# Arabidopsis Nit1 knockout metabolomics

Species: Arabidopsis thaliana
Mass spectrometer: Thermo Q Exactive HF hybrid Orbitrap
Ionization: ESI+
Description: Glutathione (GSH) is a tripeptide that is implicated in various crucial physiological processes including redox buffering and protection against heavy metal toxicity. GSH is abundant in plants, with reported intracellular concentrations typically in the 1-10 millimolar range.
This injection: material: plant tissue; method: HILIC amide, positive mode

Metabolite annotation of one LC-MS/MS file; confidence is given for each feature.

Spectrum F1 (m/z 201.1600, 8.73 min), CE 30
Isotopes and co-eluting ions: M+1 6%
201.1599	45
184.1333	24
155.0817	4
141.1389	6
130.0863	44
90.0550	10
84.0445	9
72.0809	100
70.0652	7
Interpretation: Ion formula probably C10H21N2O2+.
Peak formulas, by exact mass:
201.1599: precursor
184.1333: C10H18NO2+
141.1389: C8H17N2+
130.0863: C6H12NO2+
90.0550: C3H8NO2+
84.0445: C4H6NO+
72.0809: C4H10N+
70.0652: C4H8N+

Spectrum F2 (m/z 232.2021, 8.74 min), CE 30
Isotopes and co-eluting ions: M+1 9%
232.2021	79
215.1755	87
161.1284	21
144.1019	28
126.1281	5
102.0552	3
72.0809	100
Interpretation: C11H26N3O2+; most likely C11H25N3O2 as [M+H]+. No structure assigned.
Structure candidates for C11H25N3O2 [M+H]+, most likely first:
CC(O)C(=O)NCCCCNCCCCN (in silico): 17%
not listed: 83%
Peak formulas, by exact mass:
232.2021: precursor
215.1755: C11H23N2O2+
161.1284: C7H17N2O2+
144.1019: C7H14NO2+
126.1281: C8H16N+
72.0809: C4H10N+

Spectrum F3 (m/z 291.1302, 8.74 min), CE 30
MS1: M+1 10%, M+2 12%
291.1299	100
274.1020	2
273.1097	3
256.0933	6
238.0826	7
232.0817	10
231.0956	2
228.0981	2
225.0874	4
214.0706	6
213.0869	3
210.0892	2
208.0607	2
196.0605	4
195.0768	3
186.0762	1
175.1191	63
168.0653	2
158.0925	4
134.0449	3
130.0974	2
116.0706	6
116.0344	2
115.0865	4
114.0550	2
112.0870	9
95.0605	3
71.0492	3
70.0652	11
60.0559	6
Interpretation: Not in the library, but it fragments like 5-carbamimidamido-2-(3-carboxypropanoylamino)pentanoic acid (N=C(N)NCCCC(NC(=O)CCC(=O)O)C(=O)O) offset by +15.9949 = +O. So [M+H]+ of C10H18N4O6. The formula is firmer than the structure.
Peak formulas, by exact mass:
291.1299: precursor
256.0933: C10H14N3O5+
238.0826: C10H12N3O4+
232.0817: C9H14NO6+
228.0981: C9H14N3O4+
214.0706: C9H12NO5+
213.0869: C9H13N2O4+
175.1191: C6H15N4O2+
158.0925: C6H12N3O2+
116.0706: C5H10NO2+
112.0870: C5H10N3+
95.0605: C5H7N2+
70.0652: C4H8N+

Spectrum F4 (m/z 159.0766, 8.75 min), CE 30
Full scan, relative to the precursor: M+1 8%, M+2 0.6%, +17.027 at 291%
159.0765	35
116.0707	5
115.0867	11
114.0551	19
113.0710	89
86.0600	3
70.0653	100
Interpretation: Composition C6H11N2O3+; not identified further. Likely class: Carboxylic acids and derivatives.
Peak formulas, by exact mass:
159.0765: precursor
116.0707: C5H10NO2+
115.0867: C5H11N2O+
114.0551: C5H8NO2+
113.0710: C5H9N2O+
70.0653: C4H8N+

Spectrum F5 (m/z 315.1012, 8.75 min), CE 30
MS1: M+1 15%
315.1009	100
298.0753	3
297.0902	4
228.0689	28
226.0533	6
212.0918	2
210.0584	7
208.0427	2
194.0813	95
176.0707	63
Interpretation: C13H19N2O5S+; most likely C13H18N2O5S as [M+H]+. No structure assigned.
Peak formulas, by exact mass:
315.1009: precursor
297.0902: C13H17N2O4S+
228.0689: C10H14NO3S+
226.0533: C10H12NO3S+
210.0584: C10H12NO2S+
194.0813: C10H12NO3+
176.0707: C10H10NO2+

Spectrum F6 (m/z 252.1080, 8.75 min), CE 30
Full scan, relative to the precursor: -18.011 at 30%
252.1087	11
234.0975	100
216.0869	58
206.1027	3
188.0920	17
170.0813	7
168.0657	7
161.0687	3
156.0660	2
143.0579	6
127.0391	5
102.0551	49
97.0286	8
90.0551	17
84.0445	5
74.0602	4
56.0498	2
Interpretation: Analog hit: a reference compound | O=CC(NCC(O)CO)C(O)C(O)C(O)CO | [M+H]+ | delta -2.0157 | -H2. That gives C9H17NO7 ([M+H]+). The link is tentative.
Peak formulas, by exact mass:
252.1087: precursor
234.0975: C9H16NO6+
216.0869: C9H14NO5+
188.0920: C8H14NO4+
170.0813: C8H12NO3+
168.0657: C8H10NO3+
156.0660: C7H10NO3+
127.0391: C6H7O3+
102.0551: C4H8NO2+
97.0286: C5H5O2+
90.0551: C3H8NO2+
84.0445: C4H6NO+
74.0602: C3H8NO+

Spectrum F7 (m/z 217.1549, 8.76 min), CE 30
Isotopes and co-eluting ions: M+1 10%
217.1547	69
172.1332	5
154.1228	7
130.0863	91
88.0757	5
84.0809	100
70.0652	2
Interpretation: C10H21N2O3+; most likely C10H20N2O3 as [M+H]+. No structure assigned. Likely class: Carboxylic acids and derivatives.
Structure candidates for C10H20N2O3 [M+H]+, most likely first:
2-amino-6-morpholin-4-ylhexanoic acid, NC(CCCCN1CCOCC1)C(=O)O: 6%
NC(CCCCNCCCC=O)C(=O)O (in silico): 4%
not listed: 90%
Peak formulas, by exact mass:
217.1547: precursor
172.1332: C9H18NO2+
154.1228: C9H16NO+
130.0863: C6H12NO2+
88.0757: C4H10NO+
84.0809: C5H10N+

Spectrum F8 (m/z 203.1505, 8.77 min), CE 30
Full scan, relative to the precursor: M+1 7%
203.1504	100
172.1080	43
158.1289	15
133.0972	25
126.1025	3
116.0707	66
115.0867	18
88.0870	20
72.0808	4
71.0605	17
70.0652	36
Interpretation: [M+H]+ of Symmetric dimethylarginine (C8H18N4O2); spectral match. CN=C(NC)NCCCC(N)C(=O)O Alternative with the same formula: N,N-dimethylarginine (CN(C)C(N)=NCCCC(N)C(=O)O). Belongs to Organic acids and derivatives / Carboxylic acids and derivatives.
Peak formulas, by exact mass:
203.1504: precursor
172.1080: C7H14N3O2+
158.1289: C7H16N3O+
133.0972: C5H13N2O2+
126.1025: C6H12N3+
116.0707: C5H10NO2+
115.0867: C5H11N2O+
88.0870: C3H10N3+
72.0808: C4H10N+
71.0605: C3H7N2+
70.0652: C4H8N+

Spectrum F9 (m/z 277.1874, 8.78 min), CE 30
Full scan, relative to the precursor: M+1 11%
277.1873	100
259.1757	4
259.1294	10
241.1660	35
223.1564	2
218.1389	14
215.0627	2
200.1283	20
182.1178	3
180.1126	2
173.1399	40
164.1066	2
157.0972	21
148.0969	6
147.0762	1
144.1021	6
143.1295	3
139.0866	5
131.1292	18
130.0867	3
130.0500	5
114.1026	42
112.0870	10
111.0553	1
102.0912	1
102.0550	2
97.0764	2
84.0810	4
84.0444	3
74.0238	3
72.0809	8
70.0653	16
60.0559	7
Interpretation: C11H25N4O4+; most likely C11H24N4O4 as [M+H]+. No structure assigned.
Peak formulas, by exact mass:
277.1873: precursor
241.1660: C11H21N4O2+
223.1564: C11H19N4O+
218.1389: C10H20NO4+
200.1283: C10H18NO3+
182.1178: C10H16NO2+
173.1399: C7H17N4O+
164.1066: C10H14NO+
157.0972: C7H13N2O2+
148.0969: C6H14NO3+
144.1021: C7H14NO2+
143.1295: C6H15N4+
139.0866: C7H11N2O+
131.1292: C5H15N4+
130.0867: C6H12NO2+
130.0500: C5H8NO3+
114.1026: C5H12N3+
112.0870: C5H10N3+
97.0764: C5H9N2+
84.0810: C5H10N+
84.0444: C4H6NO+
74.0238: C2H4NO2+
72.0809: C4H10N+
70.0653: C4H8N+

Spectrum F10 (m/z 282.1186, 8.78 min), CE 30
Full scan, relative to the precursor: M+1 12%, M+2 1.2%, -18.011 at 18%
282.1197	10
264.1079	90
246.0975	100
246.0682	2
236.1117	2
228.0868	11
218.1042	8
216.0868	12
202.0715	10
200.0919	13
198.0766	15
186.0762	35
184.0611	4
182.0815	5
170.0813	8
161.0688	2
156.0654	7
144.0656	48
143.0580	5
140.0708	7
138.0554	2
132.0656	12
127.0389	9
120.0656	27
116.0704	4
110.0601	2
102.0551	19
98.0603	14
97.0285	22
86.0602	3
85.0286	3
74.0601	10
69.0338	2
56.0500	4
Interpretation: C10H20NO8+; most likely C10H19NO8 as [M+H]+. No structure assigned.
Structure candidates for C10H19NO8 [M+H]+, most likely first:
CC(O)C(NCC1(O)OCC(O)C(O)C1O)C(=O)O: 9%
CC(O)C(NCC(=O)C(O)C(O)C(O)CO)C(=O)O: 6%
CC(O)C(NC(C=O)C(O)C(O)C(O)CO)C(=O)O (in silico): 6%
N-(1-Deoxy-1-fructosyl)threonine, CC(O)C(NCC1(O)OC(CO)C(O)C1O)C(=O)O: 4%
not listed: 75%
Peak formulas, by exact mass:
282.1197: precursor
264.1079: C10H18NO7+
246.0975: C10H16NO6+
228.0868: C10H14NO5+
216.0868: C9H14NO5+
202.0715: C8H12NO5+
200.0919: C9H14NO4+
198.0766: C9H12NO4+
186.0762: C8H12NO4+
184.0611: C8H10NO4+
182.0815: C9H12NO3+
170.0813: C8H12NO3+
156.0654: C7H10NO3+
144.0656: C6H10NO3+
140.0708: C7H10NO2+
132.0656: C5H10NO3+
127.0389: C6H7O3+
120.0656: C4H10NO3+
102.0551: C4H8NO2+
98.0603: C5H8NO+
97.0285: C5H5O2+
74.0601: C3H8NO+
56.0500: C3H6N+

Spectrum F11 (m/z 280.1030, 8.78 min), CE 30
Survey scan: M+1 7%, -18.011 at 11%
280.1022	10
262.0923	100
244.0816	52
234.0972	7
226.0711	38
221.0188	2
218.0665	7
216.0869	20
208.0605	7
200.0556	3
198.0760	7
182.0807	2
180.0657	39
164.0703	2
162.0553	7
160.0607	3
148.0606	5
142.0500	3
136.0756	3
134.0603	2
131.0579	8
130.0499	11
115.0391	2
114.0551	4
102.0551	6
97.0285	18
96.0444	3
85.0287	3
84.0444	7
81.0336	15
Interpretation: C10H18NO8+; most likely C10H17NO8 as [M+H]+. No structure assigned. Likely class: Carboxylic acids and derivatives.
Structure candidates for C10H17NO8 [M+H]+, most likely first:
O=C(O)CCC(NCC1(O)OCC(O)C1O)C(=O)O (in silico): 7%
O=C(O)CCC(NCC(=O)C(O)C(O)CO)C(=O)O (in silico): 4%
NC(CCC(=O)O)C(=O)OCC1OC(O)C(O)C1O: 4%
not listed: 85%
Peak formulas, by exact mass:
280.1022: precursor
262.0923: C10H16NO7+
244.0816: C10H14NO6+
234.0972: C9H16NO6+
226.0711: C10H12NO5+
218.0665: C8H12NO6+
216.0869: C9H14NO5+
208.0605: C10H10NO4+
198.0760: C9H12NO4+
180.0657: C9H10NO3+
162.0553: C9H8NO2+
148.0606: C5H10NO4+
130.0499: C5H8NO3+
102.0551: C4H8NO2+
97.0285: C5H5O2+
84.0444: C4H6NO+
81.0336: C5H5O+

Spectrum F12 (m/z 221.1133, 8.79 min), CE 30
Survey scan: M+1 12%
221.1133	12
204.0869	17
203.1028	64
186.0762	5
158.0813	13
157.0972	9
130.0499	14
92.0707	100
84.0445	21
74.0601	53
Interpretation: C8H17N2O5+; most likely C8H16N2O5 as [M+H]+. No structure assigned. Likely class: Carboxylic acids and derivatives.
Structure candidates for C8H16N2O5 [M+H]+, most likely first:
CC(NC(=O)CCC(N)C(=O)O)C(O)O (in silico): 14%
NC(CCC(=O)NC(CO)CO)C(=O)O (in silico): 7%
not listed: 79%
Peak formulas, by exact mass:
221.1133: precursor
204.0869: C8H14NO5+
203.1028: C8H15N2O4+
186.0762: C8H12NO4+
158.0813: C7H12NO3+
157.0972: C7H13N2O2+
130.0499: C5H8NO3+
92.0707: C3H10NO2+
84.0445: C4H6NO+
74.0601: C3H8NO+

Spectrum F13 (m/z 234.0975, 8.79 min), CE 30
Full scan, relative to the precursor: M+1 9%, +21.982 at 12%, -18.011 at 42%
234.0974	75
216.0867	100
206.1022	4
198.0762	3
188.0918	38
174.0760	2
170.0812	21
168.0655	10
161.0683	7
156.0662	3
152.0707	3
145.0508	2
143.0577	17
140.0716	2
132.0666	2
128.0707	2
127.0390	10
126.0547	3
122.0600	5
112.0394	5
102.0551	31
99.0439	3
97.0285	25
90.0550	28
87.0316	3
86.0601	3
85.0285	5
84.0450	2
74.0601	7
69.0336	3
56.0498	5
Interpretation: Composition C9H16NO6+; not identified further. Likely class: Carboxylic acids and derivatives.
Peak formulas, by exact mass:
234.0974: precursor
216.0867: C9H14NO5+
188.0918: C8H14NO4+
170.0812: C8H12NO3+
168.0655: C8H10NO3+
127.0390: C6H7O3+
122.0600: C7H8NO+
112.0394: C5H6NO2+
102.0551: C4H8NO2+
97.0285: C5H5O2+
90.0550: C3H8NO2+
85.0285: C4H5O2+
74.0601: C3H8NO+
56.0498: C3H6N+

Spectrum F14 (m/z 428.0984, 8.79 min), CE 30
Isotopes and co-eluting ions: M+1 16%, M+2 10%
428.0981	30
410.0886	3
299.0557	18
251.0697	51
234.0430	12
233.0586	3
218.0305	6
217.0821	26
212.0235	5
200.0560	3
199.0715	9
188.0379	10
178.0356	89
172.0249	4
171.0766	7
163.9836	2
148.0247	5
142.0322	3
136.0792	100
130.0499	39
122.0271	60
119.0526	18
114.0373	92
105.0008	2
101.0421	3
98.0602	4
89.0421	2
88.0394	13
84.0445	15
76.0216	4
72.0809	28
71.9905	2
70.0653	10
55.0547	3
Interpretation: C14H26N3O6S3+; most likely C14H25N3O6S3 as [M+H]+. No structure assigned. Likely class: Carboxylic acids and derivatives.
Peak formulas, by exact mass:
428.0981: precursor
299.0557: C9H19N2O3S3+
234.0430: C8H12NO5S+
218.0305: C8H12NO2S2+
212.0235: C5H10NO6S+
199.0715: C8H11N2O4+
188.0379: C7H10NO3S+
171.0766: C7H11N2O3+
136.0792: C5H14NOS+
130.0499: C5H8NO3+
122.0271: C3H8NO2S+
119.0526: C5H11OS+
114.0373: C5H8NS+
88.0394: C3H6NO2+
84.0445: C4H6NO+
72.0809: C4H10N+
70.0653: C4H8N+

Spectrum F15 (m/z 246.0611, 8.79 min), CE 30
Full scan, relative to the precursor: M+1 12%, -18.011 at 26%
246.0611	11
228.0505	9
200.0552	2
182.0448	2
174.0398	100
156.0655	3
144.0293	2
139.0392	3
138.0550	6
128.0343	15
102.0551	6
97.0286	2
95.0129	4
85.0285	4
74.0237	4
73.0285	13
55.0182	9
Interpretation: Composition C9H12NO7+; not identified further.
Peak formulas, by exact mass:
246.0611: precursor
228.0505: C9H10NO6+
174.0398: C6H8NO5+
138.0550: C7H8NO2+
128.0343: C5H6NO3+
102.0551: C4H8NO2+
95.0129: C5H3O2+
74.0237: C2H4NO2+
73.0285: C3H5O2+
55.0182: C3H3O+

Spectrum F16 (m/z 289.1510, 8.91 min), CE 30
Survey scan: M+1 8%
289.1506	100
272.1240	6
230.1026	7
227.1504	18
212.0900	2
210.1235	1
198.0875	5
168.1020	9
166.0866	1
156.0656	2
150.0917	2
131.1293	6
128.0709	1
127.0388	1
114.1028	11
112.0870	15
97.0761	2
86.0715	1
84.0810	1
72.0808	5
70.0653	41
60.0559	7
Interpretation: C11H21N4O5+; most likely C11H20N4O5 as [M+H]+. No structure assigned.
Peak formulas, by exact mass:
289.1506: precursor
272.1240: C11H18N3O5+
230.1026: C10H16NO5+
227.1504: C10H19N4O2+
198.0875: C8H12N3O3+
168.1020: C9H14NO2+
150.0917: C9H12NO+
131.1293: C5H15N4+
114.1028: C5H12N3+
112.0870: C5H10N3+
97.0761: C5H9N2+
72.0808: C4H10N+
70.0653: C4H8N+

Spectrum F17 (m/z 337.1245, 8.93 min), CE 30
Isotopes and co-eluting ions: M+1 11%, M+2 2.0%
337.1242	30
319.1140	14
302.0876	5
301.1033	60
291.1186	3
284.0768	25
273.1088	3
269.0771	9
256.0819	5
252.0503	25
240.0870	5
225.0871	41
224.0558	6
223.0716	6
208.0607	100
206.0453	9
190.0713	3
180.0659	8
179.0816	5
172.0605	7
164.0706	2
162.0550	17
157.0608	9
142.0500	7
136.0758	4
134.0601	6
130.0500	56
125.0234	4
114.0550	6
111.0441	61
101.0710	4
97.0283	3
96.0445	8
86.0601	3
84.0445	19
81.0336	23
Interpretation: C12H21N2O9+; most likely C12H20N2O9 as [M+H]+. No structure assigned. Likely class: Carboxylic acids and derivatives.
Peak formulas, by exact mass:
337.1242: precursor
319.1140: C12H19N2O8+
302.0876: C12H16NO8+
301.1033: C12H17N2O7+
284.0768: C12H14NO7+
269.0771: C11H13N2O6+
256.0819: C11H14NO6+
252.0503: C11H10NO6+
240.0870: C11H14NO5+
225.0871: C10H13N2O4+
224.0558: C10H10NO5+
223.0716: C10H11N2O4+
208.0607: C10H10NO4+
206.0453: C10H8NO4+
180.0659: C9H10NO3+
179.0816: C9H11N2O2+
172.0605: C7H10NO4+
162.0550: C9H8NO2+
157.0608: C6H9N2O3+
142.0500: C6H8NO3+
136.0758: C8H10NO+
134.0601: C8H8NO+
130.0500: C5H8NO3+
125.0234: C6H5O3+
114.0550: C5H8NO2+
111.0441: C6H7O2+
101.0710: C4H9N2O+
96.0445: C5H6NO+
84.0445: C4H6NO+
81.0336: C5H5O+

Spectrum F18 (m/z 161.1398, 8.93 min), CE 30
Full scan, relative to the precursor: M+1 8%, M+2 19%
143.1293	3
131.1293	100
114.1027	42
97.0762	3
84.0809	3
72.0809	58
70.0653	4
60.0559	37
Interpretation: C6H17N4O+; most likely C6H16N4O as [M+H]+. No structure assigned. Likely class: Organonitrogen compounds.
Structure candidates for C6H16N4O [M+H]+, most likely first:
NC(N)=NCCCCNCO (in silico): 15%
NCCCCN=C(N)NCO (in silico): 5%
not listed: 80%
Peak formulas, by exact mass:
131.1293: C5H15N4+
114.1027: C5H12N3+
72.0809: C4H10N+
